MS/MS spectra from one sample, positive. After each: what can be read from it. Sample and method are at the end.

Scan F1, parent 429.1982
84.045 17.5 (C4H6NO+)
86.097 56.6 (C5H12N+)
88.039 47.4 (C3H6NO2+)
90.055 29.8 (C3H8NO2+)
170.045 25.5 (C7H8NO4+)
187.071 27.5 (C7H11N2O4+)
197.129 100.0 (C10H17N2O2+)
205.082 79.1 (C7H13N2O5+)
225.124 44.8 (C11H17N2O3+)
340.151 31.0 (C15H22N3O6+)
Interpretation: Ion C18H29N4O8+, likely [M+H]+ of C18H28N4O8; structure open. Class: Polypeptides. (p = 0.99). RT = 2.0 min

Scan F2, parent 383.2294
86.097 29.8 (C5H12N+)
116.071 18.7 (C5H10NO2+)
127.087 69.0 (C6H11N2O+)
155.082 100.0 (C7H11N2O2+)
240.171 18.8 (C12H22N3O2+)
268.166 27.8 (C13H22N3O3+)
Interpretation: Ion C18H31N4O5+, likely [M+H]+ of C18H30N4O5; structure open. Class: Polypeptides. (p = 0.98). RT = 2.0 min.
Structure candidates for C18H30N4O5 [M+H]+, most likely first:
CCC(C)C(NC(=O)C1CCCN1C(=O)CN)C(=O)N1CCCC1C(=O)O (0.18)
CC(C)CC(NC(=O)C1CCCN1C(=O)CN)C(=O)N1CCCC1C(=O)O (in silico) (0.08)
something else (0.74)

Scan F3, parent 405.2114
110.072 3.2 (C5H8N3+)
195.074 16.7 (C7H12N2NaO3+)
234.124 3.2 (C12H16N3O2+)
235.155 8.0 (C12H19N4O+)
262.152 16.7 (C12H21N3NaO2+)
263.151 2.5
290.145 3.3
308.158 34.1 (C13H23N3NaO4+)
378.214 2.4
405.211 100.0 (C18H30N4NaO5+ precursor)
Interpretation: Ion C18H30N4NaO5+, likely [M+Na]+ of C18H30N4O5; structure open. (p = 0.99). RT = 2.0 min

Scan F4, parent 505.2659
116.071 82.4 (C5H10NO2+)
120.081 56.8 (C8H10N+)
263.139 100.0 (C14H19N2O3+)
Interpretation: The ion is C25H37N4O7+. (p = 1.00). RT = 2.0 min

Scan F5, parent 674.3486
120.081 26.2 (C8H10N+)
157.097 24.9 (C7H13N2O2+)
185.092 35.0 (C8H13N2O3+)
217.134 26.4 (C13H17N2O+)
226.119 19.6 (C10H16N3O3+)
235.092 28.6
332.146 100.0
656.338 18.9 (C30H47N7NaO8+)
657.325 20.0 (C30H46N6NaO9+)
674.350 78.9 (C30H49N7NaO9+ precursor)
Interpretation: Ion C30H49N7NaO9+, likely [M+Na]+ of C30H49N7O9; structure open. Class: Polypeptides. Another ion of the same compound would help confirm this. (p = 0.91). RT = 2.0 min

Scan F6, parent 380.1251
138.053 22.8 (C5H9NNaO2+)
152.032 1.6 (C5H7NNaO3+)
221.104 1.4
237.067 2.2 (C9H14N2NaO2S+)
249.099 3.7
265.062 7.8 (C10H14N2NaO3S+)
283.072 33.2 (C10H16N2NaO4S+)
332.122 1.6 (C14H19N3NaO5+)
380.126 100.0 (C15H23N3NaO5S+ precursor)
Interpretation: Ion C15H23N3NaO5S+, likely [M+Na]+ of C15H23N3O5S; structure open. (p = 0.99). RT = 2.0 min.
Structure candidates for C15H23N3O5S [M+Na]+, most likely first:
CSCCC(NC(=O)C1CCC(=O)N1)C(=O)N1CCCC1C(=O)O (in silico) (0.20)
something else (0.80)

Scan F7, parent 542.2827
157.097 100.0 (C7H13N2O2+)
185.092 48.7 (C8H13N2O3+)
199.108 18.4 (C9H15N2O3+)
227.103 26.7 (C10H15N2O4+)
243.134 8.3 (C11H19N2O4+)
282.145 8.7 (C13H20N3O4+)
358.198 28.5 (C16H28N3O6+)
411.188 10.8 (C18H27N4O7+)
455.250 18.5 (C21H35N4O7+)
542.282 24.4 (C24H40N5O9+ precursor)
Interpretation: Ion C24H40N5O9+, likely [M+H]+ of C24H39N5O9; structure open. Class: Polypeptides. (p = 1.00). RT = 2.0 min.
Structure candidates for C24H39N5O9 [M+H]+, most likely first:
CC(C)CC(NC(=O)C(CCC(=O)O)NC(=O)C1CCCN1C(=O)C1CCCN1C(=O)C(N)CO)C(=O)O (in silico) (0.12)
CCC(C)C(NC(=O)C(CCC(=O)O)NC(=O)C1CCCN1C(=O)C1CCCN1C(=O)C(N)CO)C(=O)O (in silico) (0.08)
something else (0.80)

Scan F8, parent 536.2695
86.097 6.0 (C5H12N+)
102.055 7.0 (C4H8NO2+)
108.876 3.8
197.127 4.0
263.140 6.9
308.157 40.2
421.241 30.2 (C19H34N4NaO5+)
423.187 8.2
519.244 5.4 (C23H36N4NaO8+)
536.270 100.0 (C23H39N5NaO8+ precursor)
Interpretation: Ion C23H39N5NaO8+, likely [M+Na]+ of C23H39N5O8; structure open. Class: Polypeptides. (p = 0.95). RT = 2.3 min

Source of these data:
Organisms in the study include: Pseudomonas, Bacillus
Instrument: Q Exactive
Study design: Time course of interaction between Pseudomonas and Bacillus in LB medium, sampled at 24, 48, 72 and 96 hours. Cultures include Bacillus strain 3610, Pseudomonas strain 1606, a T6SS-related strain and a triple mutant, plus LB medium controls.
Medium: LB
Time: 96 hours
Study: Pseud Bac timecourse
Accession: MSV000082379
